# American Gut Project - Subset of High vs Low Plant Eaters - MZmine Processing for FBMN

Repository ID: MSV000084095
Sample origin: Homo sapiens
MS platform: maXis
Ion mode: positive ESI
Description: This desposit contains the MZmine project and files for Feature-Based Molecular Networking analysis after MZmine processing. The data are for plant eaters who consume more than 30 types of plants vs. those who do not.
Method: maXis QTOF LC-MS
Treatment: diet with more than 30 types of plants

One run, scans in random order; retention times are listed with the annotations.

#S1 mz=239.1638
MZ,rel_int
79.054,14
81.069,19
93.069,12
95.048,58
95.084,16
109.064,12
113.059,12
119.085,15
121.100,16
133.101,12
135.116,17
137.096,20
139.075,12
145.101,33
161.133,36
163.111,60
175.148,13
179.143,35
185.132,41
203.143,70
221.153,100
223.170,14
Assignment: Composition C14H23O3+; not identified further. RT = 2.66 min.
Peak assignments: 79.054: C6H7+; 81.069: C6H9+; 93.069: C7H9+; 95.048: C6H7O+; 95.084: C7H11+; 109.064: C7H9O+; 113.059: C6H9O2+; 119.085: C9H11+; 133.101: C10H13+; 135.116: C10H15+; 137.096: C9H13O+; 139.075: C8H11O2+; 145.101: C11H13+ (C3H10O3 lost); 161.133: C12H17+ (C2H6O3 lost); 163.111: C11H15O+ (C3H8O2 lost); 175.148: C13H19+ (CH2O2 + H2O lost); 179.143: C12H19O+ (C2H4O2 lost); 185.132: C14H17+ (3 H2O lost); 203.143: C14H19O+ (2 H2O lost); 221.153: C14H21O2+ (H2O lost)

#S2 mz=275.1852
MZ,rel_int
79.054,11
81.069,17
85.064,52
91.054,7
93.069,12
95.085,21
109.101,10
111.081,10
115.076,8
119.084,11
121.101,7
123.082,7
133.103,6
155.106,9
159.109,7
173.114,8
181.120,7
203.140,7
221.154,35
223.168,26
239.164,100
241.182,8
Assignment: Ion C14H27O5+, likely [M+H]+ of C14H26O5; structure open. RT = 2.54 min.
Peak assignments: 79.054: C6H7+; 81.069: C6H9+; 85.064: C5H9O+; 91.054: C7H7+; 93.069: C7H9+; 95.085: C7H11+; 109.101: C8H13+; 111.081: C7H11O+; 115.076: C6H11O2+; 119.084: C9H11+; 121.101: C9H13+; 155.106: C9H15O2+; 221.154: C14H21O2+ (3 H2O lost); 239.164: C14H23O3+ (2 H2O lost)

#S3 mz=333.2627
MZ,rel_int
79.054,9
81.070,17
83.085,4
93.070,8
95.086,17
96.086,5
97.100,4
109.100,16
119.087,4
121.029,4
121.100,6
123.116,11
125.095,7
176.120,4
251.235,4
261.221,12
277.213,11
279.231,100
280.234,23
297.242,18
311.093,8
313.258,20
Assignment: Ion C18H37O5+, likely [M+H]+ of C18H36O5; structure open. RT = 3.08 min.
Peak assignments: 79.054: C6H7+; 81.070: C6H9+; 83.085: C6H11+; 93.070: C7H9+; 95.086: C7H11+; 109.100: C8H13+; 123.116: C9H15+; 125.095: C8H13O+; 251.235: C17H31O+ (CH6O4 lost); 261.221: C18H29O+ (H8O4 lost); 279.231: C18H31O2+ (3 H2O lost); 297.242: C18H33O3+ (2 H2O lost)

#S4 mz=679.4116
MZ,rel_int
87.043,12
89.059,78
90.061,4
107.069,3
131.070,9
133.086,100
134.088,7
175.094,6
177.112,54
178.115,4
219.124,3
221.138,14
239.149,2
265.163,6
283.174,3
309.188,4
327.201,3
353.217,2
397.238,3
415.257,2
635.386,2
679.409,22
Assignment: Composition C30H63O16+; not identified further. Likely class: Organooxygen compounds. RT = 2.38 min.
Peak assignments: 87.043: C4H7O2+; 89.059: C4H9O2+; 131.070: C6H11O3+; 133.086: C6H13O3+; 177.112: C8H17O4+; 221.138: C10H21O5+; 265.163: C12H25O6+; 679.409: C30H63O16+ precursor

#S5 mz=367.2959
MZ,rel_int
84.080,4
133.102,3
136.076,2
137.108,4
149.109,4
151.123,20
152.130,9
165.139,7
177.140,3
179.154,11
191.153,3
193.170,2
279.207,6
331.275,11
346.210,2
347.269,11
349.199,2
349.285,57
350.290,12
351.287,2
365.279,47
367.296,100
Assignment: Ion C21H39N2O3+, likely [M+H]+ of C21H38N2O3; structure open. RT = 2.90 min.
Peak assignments: 84.080: C5H10N+; 133.102: C10H13+; 137.108: C8H13N2+; 151.123: C9H15N2+; 165.139: C10H17N2+; 179.154: C11H19N2+; 191.153: C12H19N2+; 193.170: C12H21N2+; 331.275: C21H35N2O+ (2 H2O lost); 349.285: C21H37N2O2+ (H2O lost); 367.296: C21H39N2O3+ precursor

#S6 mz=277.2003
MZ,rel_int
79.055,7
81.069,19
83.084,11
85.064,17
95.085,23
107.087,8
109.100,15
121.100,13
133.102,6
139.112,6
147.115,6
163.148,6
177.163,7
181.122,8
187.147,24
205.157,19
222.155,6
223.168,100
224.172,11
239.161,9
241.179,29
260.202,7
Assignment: Ion C14H29O5+, likely [M+H]+ of C14H28O5; structure open. RT = 2.44 min.
Peak assignments: 79.055: C6H7+; 81.069: C6H9+; 83.084: C6H11+; 85.064: C5H9O+; 95.085: C7H11+; 109.100: C8H13+; 139.112: C9H15O+; 163.148: C12H19+; 177.163: C13H21+; 181.122: C11H17O2+ (C3H12O3 lost); 187.147: C14H19+ (H10O5 lost); 223.168: C14H23O2+ (3 H2O lost); 241.179: C14H25O3+ (2 H2O lost)

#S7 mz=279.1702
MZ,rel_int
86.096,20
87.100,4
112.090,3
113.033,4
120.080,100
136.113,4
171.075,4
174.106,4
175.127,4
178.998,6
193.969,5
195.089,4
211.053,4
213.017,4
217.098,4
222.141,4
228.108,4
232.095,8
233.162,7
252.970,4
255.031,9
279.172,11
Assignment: Ion C15H23N2O3+, likely [M+H]+ of C15H22N2O3; structure open. Likely class: Carboxylic acids and derivatives. RT = 1.10 min.
Peak assignments: 86.096: C5H12N+; 120.080: C8H10N+; 279.172: C15H23N2O3+ precursor

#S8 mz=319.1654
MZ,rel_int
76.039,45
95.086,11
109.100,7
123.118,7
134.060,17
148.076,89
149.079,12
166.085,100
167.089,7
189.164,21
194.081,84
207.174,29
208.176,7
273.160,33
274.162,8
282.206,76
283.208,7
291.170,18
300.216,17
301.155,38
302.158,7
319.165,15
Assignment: Ion C17H23N2O4+, likely [M+H]+ of C17H22N2O4; structure open. RT = 2.60 min.
Peak assignments: 76.039: C2H6NO2+; 95.086: C7H11+; 109.100: C8H13+; 134.060: C8H8NO+; 148.076: C9H10NO+; 166.085: C9H12NO2+; 194.081: C10H12NO3+; 207.174: C14H23O+; 273.160: C16H21N2O2+ (CH2O2 lost); 291.170: C16H23N2O3+ (CO lost); 301.155: C17H21N2O3+ (H2O lost); 319.165: C17H23N2O4+ precursor

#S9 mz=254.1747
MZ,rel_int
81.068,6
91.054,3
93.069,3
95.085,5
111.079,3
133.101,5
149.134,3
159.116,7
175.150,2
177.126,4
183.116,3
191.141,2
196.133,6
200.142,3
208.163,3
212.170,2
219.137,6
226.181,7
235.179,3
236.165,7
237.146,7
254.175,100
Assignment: Composition C14H24NO3+; not identified further. RT = 2.56 min.
Peak assignments: 91.054: C7H7+; 93.069: C7H9+; 95.085: C7H11+; 111.079: C7H11O+; 133.101: C10H13+; 159.116: C12H15+ (C2H9NO3 lost); 177.126: C12H17O+ (C2H7NO2 lost); 183.116: C14H15+ (H9NO3 lost); 196.133: C11H18NO2+ (C3H6O lost); 200.142: C14H18N+ (3 H2O lost); 219.137: C14H19O2+ (H2O + NH3 lost); 226.181: C13H24NO2+ (CO lost); 236.165: C14H22NO2+ (H2O lost); 254.175: C14H24NO3+ precursor

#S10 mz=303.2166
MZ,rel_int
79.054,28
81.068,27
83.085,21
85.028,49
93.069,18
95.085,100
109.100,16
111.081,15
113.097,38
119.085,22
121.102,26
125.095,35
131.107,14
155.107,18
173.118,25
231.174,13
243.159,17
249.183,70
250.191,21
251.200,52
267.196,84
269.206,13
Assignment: Composition C16H31O5+; not identified further. RT = 2.96 min.
Peak assignments: 79.054: C6H7+; 83.085: C6H11+; 85.028: C4H5O2+; 95.085: C7H11+; 109.100: C8H13+; 111.081: C7H11O+; 113.097: C7H13O+; 119.085: C9H11+; 121.102: C9H13+; 125.095: C8H13O+; 155.107: C9H15O2+; 231.174: C16H23O+ (H8O4 lost); 243.159: C13H23O4+ (C3H8O lost); 249.183: C16H25O2+ (3 H2O lost); 250.191: C16H26O2+•

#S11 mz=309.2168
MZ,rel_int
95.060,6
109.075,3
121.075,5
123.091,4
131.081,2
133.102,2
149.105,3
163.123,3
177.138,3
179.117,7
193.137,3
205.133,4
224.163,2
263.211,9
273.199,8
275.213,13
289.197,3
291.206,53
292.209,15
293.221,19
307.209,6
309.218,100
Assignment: Composition C17H29N2O3+; not identified further. RT = 2.65 min.
Peak assignments: 95.060: C5H7N2+; 109.075: C6H9N2+; 121.075: C7H9N2+; 123.091: C7H11N2+; 131.081: C5H11N2O2+; 163.123: C10H15N2+; 177.138: C11H17N2+; 179.117: C10H15N2O+; 205.133: C12H17N2O+; 224.163: C13H22NO2+ (C4H7NO lost); 263.211: C16H27N2O+ (CH2O2 lost); 291.206: C17H27N2O2+ (H2O lost); 309.218: C17H29N2O3+ precursor

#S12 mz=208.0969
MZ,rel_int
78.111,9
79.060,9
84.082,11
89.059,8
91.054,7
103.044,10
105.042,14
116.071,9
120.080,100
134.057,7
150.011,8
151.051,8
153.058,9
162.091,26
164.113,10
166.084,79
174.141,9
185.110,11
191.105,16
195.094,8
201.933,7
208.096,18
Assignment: Ion C11H14NO3+, likely [M+H]+ of C11H13NO3; structure open. RT = 1.19 min.
Ranked candidates for C11H13NO3 [M+H]+: N-acetylphenylalanine, CC(=O)NC(Cc1ccccc1)C(=O)O, p=26%; none of these, p=74%
Peak assignments: 91.054: C7H7+; 120.080: C8H10N+ (C3H4O3 lost); 162.091: C10H12NO+ (CH2O2 lost); 208.096: C11H14NO3+ precursor

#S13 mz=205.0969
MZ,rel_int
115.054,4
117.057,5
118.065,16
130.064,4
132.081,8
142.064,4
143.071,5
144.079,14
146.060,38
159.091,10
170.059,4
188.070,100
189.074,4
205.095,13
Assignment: Level 2: Tryptophan | C11H12N2O2 | [M+H]+ | NC(Cc1c[nH]c2ccccc12)C(=O)O Alternative with the same formula: O=C(O)CNCc1c[nH]c2ccccc12. RT = 0.57 min.
Peak assignments: 115.054: C9H7+ (C2H6N2O2 lost); 118.065: C8H8N+ (C3H5NO2 lost); 130.064: C9H8N+ (C2H5NO2 lost); 132.081: C9H10N+ (C2H3NO2 lost); 142.064: C10H8N+ (CH5NO2 lost); 146.060: C9H8NO+ (C2H5NO lost); 159.091: C10H11N2+ (CH2O2 lost); 170.059: C11H8NO+ (H2O + NH3 lost); 188.070: C11H10NO2+ (NH3 lost); 205.095: C11H13N2O2+ precursor

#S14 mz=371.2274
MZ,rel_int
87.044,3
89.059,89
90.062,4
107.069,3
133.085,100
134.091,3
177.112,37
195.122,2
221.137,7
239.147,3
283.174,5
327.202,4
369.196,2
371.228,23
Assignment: Composition C16H35O9+; not identified further. Likely class: Organooxygen compounds. RT = 0.58 min.
Peak assignments: 89.059: C4H9O2+; 133.085: C6H13O3+; 177.112: C8H17O4+; 221.137: C10H21O5+; 283.174: C12H27O7+ (C4H8O2 lost); 327.202: C14H31O8+ (C2H4O lost); 371.228: C16H35O9+ precursor

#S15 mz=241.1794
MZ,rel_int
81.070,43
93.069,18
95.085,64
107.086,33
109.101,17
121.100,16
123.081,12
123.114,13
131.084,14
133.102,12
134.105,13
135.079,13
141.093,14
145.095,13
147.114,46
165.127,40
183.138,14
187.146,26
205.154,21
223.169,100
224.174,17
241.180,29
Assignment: Composition C14H25O3+; not identified further. RT = 2.73 min.
Peak assignments: 81.070: C6H9+; 93.069: C7H9+; 95.085: C7H11+; 107.086: C8H11+; 109.101: C8H13+; 165.127: C11H17O+ (C3H8O2 lost); 183.138: C11H19O2+ (C3H6O lost); 223.169: C14H23O2+ (H2O lost); 241.180: C14H25O3+ precursor

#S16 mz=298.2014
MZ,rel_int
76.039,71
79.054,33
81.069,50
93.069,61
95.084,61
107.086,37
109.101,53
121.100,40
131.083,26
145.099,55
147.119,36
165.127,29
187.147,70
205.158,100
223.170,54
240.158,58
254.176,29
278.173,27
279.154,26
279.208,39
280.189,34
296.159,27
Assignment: Composition C16H28NO4+; not identified further. RT = 2.45 min.
Peak assignments: 76.039: C2H6NO2+; 79.054: C6H7+; 81.069: C6H9+; 93.069: C7H9+; 95.084: C7H11+; 107.086: C8H11+; 109.101: C8H13+; 121.100: C9H13+; 165.127: C11H17O+; 187.147: C14H19+; 205.158: C14H21O+ (C2H7NO3 lost); 240.158: C13H22NO3+ (C3H6O lost); 280.189: C16H26NO3+ (H2O lost)

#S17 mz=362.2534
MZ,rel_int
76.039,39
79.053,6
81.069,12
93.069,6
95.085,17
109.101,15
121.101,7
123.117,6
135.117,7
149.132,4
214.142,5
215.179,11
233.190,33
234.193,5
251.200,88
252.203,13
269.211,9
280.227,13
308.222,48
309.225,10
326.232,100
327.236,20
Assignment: Ion C18H36NO6+, likely [M+H]+ of C18H35NO6; structure open. Likely class: Carboxylic acids and derivatives. RT = 2.57 min.
Ranked candidates for C18H35NO6 [M+H]+: O=C(O)CNC(=O)CCCCCCCC(O)C(O)CCCCCCO (in silico), p=17%; none of these, p=83%
Peak assignments: 76.039: C2H6NO2+; 79.053: C6H7+; 81.069: C6H9+; 93.069: C7H9+; 95.085: C7H11+; 109.101: C8H13+; 121.101: C9H13+; 123.117: C9H15+; 135.117: C10H15+; 149.132: C11H17+; 214.142: C11H20NO3+; 215.179: C16H23+; 233.190: C16H25O+; 251.200: C16H27O2+; 269.211: C16H29O3+ (C2H7NO3 lost); 280.227: C17H30NO2+ (CH6O4 lost); 308.222: C18H30NO3+ (3 H2O lost); 326.232: C18H32NO4+ (2 H2O lost)

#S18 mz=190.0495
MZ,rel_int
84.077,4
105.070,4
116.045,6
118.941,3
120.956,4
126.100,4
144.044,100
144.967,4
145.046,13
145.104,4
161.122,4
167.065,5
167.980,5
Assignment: Composition C10H8NO3+; not identified further. Another ion of the same compound would help confirm this. RT = 1.77 min.
Peak assignments: 144.044: C9H6NO+ (CH2O2 lost)

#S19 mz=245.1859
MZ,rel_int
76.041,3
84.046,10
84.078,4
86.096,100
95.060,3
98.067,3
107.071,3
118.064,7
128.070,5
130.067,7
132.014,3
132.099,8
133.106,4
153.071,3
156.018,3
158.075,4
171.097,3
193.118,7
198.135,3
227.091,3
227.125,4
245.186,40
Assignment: Ion C12H25N2O3+, likely [M+H]+ of C12H24N2O3; structure open. Likely class: Carboxylic acids and derivatives. RT = 0.69 min.
Ranked candidates for C12H24N2O3 [M+H]+: Leucylleucine, CC(C)CC(N)C(=O)NC(CC(C)C)C(=O)O, p=12%; H-Leu-Ile-OH, CCC(C)C(NC(=O)C(N)CC(C)C)C(=O)O, p=9%; H-Ile-Leu-OH, CCC(C)C(N)C(=O)NC(CC(C)C)C(=O)O, p=4%; none of these, p=75%
Peak assignments: 86.096: C5H12N+; 118.064: C8H8N+; 128.070: C6H10NO2+; 245.186: C12H25N2O3+ precursor

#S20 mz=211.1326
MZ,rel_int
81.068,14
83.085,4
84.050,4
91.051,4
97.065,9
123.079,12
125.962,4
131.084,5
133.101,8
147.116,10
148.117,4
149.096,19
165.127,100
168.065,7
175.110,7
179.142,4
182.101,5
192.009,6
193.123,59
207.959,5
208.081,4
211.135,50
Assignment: Composition C12H19O3+; not identified further. RT = 2.62 min.
Ranked candidates for C12H18O3 [M+H]+: Jasmonic acid, CCC=CCC1C(=O)CCC1CC(=O)O, p=10%; none of these, p=90%
Peak assignments: 97.065: C6H9O+; 123.079: C8H11O+ (C4H8O2 lost); 131.084: C10H11+ (C2H8O3 lost); 133.101: C10H13+ (C2H6O3 lost); 147.116: C11H15+ (CH2O2 + H2O lost); 149.096: C10H13O+ (C2H6O2 lost); 165.127: C11H17O+ (CH2O2 lost); 175.110: C12H15O+ (2 H2O lost); 193.123: C12H17O2+ (H2O lost); 211.135: C12H19O3+ precursor

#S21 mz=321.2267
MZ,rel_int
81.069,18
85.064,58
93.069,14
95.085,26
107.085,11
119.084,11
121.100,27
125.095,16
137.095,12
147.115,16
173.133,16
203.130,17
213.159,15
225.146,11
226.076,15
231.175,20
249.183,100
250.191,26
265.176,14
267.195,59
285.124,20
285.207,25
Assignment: Ion C16H33O6+, likely [M+H]+ of C16H32O6; structure open. RT = 2.43 min.
Peak assignments: 85.064: C5H9O+; 93.069: C7H9+; 95.085: C7H11+; 107.085: C8H11+; 119.084: C9H11+; 121.100: C9H13+; 125.095: C8H13O+; 137.095: C9H13O+; 173.133: C13H17+; 249.183: C16H25O2+ (H8O4 lost); 250.191: C16H26O2+•; 267.195: C16H27O3+ (3 H2O lost)

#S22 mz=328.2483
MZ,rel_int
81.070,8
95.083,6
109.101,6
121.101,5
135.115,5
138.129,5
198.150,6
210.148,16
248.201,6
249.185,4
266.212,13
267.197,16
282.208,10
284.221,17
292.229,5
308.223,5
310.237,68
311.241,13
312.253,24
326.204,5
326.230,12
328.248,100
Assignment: Composition C18H34NO4+; not identified further. RT = 3.01 min.
Peak assignments: 81.070: C6H9+; 109.101: C8H13+; 121.101: C9H13+; 210.148: C12H20NO2+; 248.201: C16H26NO+ (C2H8O3 lost); 249.185: C16H25O2+ (C2H9NO2 lost); 284.221: C16H30NO3+ (C2H4O lost); 310.237: C18H32NO3+ (H2O lost); 328.248: C18H34NO4+ precursor

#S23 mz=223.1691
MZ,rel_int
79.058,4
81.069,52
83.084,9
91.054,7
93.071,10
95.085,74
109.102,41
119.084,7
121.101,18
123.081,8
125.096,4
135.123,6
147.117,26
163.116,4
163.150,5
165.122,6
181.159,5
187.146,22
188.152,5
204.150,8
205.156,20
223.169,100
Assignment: Composition C14H23O2+; not identified further. RT = 2.69 min.
Peak assignments: 81.069: C6H9+; 91.054: C7H7+; 95.085: C7H11+; 109.102: C8H13+; 121.101: C9H13+; 123.081: C8H11O+; 125.096: C8H13O+ (C6H10O lost); 147.117: C11H15+ (C3H8O2 lost); 181.159: C12H21O+ (C2H2O lost); 204.150: C14H20O+•; 223.169: C14H23O2+ precursor
